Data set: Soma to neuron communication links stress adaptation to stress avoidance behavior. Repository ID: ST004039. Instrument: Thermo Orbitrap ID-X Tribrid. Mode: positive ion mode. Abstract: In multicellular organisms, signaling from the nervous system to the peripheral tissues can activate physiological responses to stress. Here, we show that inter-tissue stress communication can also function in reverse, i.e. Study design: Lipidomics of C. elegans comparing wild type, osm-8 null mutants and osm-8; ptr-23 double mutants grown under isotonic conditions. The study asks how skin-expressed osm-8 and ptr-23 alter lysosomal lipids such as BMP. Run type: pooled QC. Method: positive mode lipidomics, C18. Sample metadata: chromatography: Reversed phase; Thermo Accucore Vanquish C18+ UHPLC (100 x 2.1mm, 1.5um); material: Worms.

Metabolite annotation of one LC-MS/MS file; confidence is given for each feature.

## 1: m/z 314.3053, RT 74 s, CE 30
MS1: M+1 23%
62.0598; 3 <C2H8NO+>
62.9833; 1
123.1163; 1 <C9H15+ (loss of C10H25NO2)>
149.0600; 2
163.1789; 1
174.1852; 17 <C10H24NO+ (loss of C9H16O)>
184.1690; 2 <C11H22NO+ (loss of C8H18O)>
214.2166; 27 <C13H28NO+ (loss of C6H12O)>
275.7380; 1
314.3053; 100 <C19H40NO2+ precursor>
Call: C19H40NO2+; most likely C19H39NO2 as [M+H]+. No structure assigned.

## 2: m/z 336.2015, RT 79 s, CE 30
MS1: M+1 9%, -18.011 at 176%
97.0643; 100 <C6H9O+>
101.0598; 93 <C5H9O2+>
109.0644; 59 <C7H9O+>
115.0751; 91 <C6H11O2+>
123.0801; 71 <C8H11O+>
262.0811; 50
Call: Ion formula probably C15H30NO7+.

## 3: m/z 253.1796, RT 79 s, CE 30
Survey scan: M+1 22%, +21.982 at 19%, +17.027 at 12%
83.0856; 67 <C6H11+ (loss of C9H14O3)>
109.1006; 81 <C8H13+ (loss of C7H12O3)>
111.0444; 100 <C6H7O2+ (loss of C9H18O)>
123.0806; 84 <C8H11O+ (loss of C7H14O2)>
139.1109; 54 <C9H15O+ (loss of C6H10O2)>
149.1308; 50
153.1279; 66 <C10H17O+ (loss of C5H8O2)>
155.1066; 66 <C9H15O2+ (loss of C6H10O)>
236.2631; 59
237.1852; 96
Call: Composition C15H25O3+; not identified further.
Possible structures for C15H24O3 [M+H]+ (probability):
- furan-2-ylmethyl decanoate, CCCCCCCCCC(=O)OCc1ccco1 13%
- 9-(3,5-dimethylfuran-2-yl)-nonanoic acid, Cc1cc(C)c(CCCCCCCCC(=O)O)o1 5%
- 3-Methyl-5-propyl-2-furanheptanoic acid, CCCc1cc(C)c(CCCCCCC(=O)O)o1 4%
- not listed 78%

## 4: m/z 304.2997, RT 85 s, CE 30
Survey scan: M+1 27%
58.0649; 3 <C3H8N+>
89.0392; 2 <C7H5+>
91.0540; 13 <C7H7+>
129.1400; 2
169.0849; 3
212.2364; 16 <C14H30N+ (loss of C7H8)>
241.1430; 2
292.1866; 2
304.2997; 100 <C21H38N+ precursor>
Call: [M]+ of C21H38N: Benzododecinium, CCCCCCCCCCCC[N+](C)(C)Cc1ccccc1, or an isomer much like it. Likely class: Benzene and substituted derivatives.
Possible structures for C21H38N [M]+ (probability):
- Benzododecinium, CCCCCCCCCCCC[N+](C)(C)Cc1ccccc1 92%
- not listed 8%

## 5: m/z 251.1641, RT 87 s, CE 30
65.9874; 16
97.9233; 14
109.1010; 18 <C8H13+ (loss of C7H10O3)>
123.0799; 23 <C8H11O+ (loss of C7H12O2)>
151.1120; 100 <C10H15O+ (loss of C5H8O2)>
158.8341; 16
Call: Composition C15H23O3+; not identified further.

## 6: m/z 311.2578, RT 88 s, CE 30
95.0855; 56 <C7H11+>
109.1012; 76 <C8H13+>
123.1163; 100 <C9H15+ (loss of C10H20O3)>
125.0958; 56 <C8H13O+ (loss of C11H22O2)>
127.1115; 71 <C8H15O+ (loss of C11H20O2)>
159.8170; 56
293.2428; 54
Call: Composition C19H35O3+; not identified further.
Possible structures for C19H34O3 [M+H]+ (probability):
- 3-dodecanoyl-4,6-dimethyloxan-2-one, CCCCCCCCCCCC(=O)C1C(=O)OC(C)CC1C 6%
- not listed 94%

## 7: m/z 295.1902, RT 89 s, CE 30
83.0490; 69 <C5H7O+>
95.0852; 72 <C7H11+>
109.1010; 90 <C8H13+ (loss of C9H14O4)>
123.0803; 100 <C8H11O+ (loss of C9H16O3)>
277.2170; 65
Call: Composition C17H27O4+; not identified further.

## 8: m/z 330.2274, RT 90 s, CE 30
87.0441; 57 <C4H7O2+>
88.1119; 77 <C5H14N+>
169.0854; 100 <C9H13O3+ (loss of C8H19NO2)>
272.9660; 49
Call: Composition C17H32NO5+; not identified further.
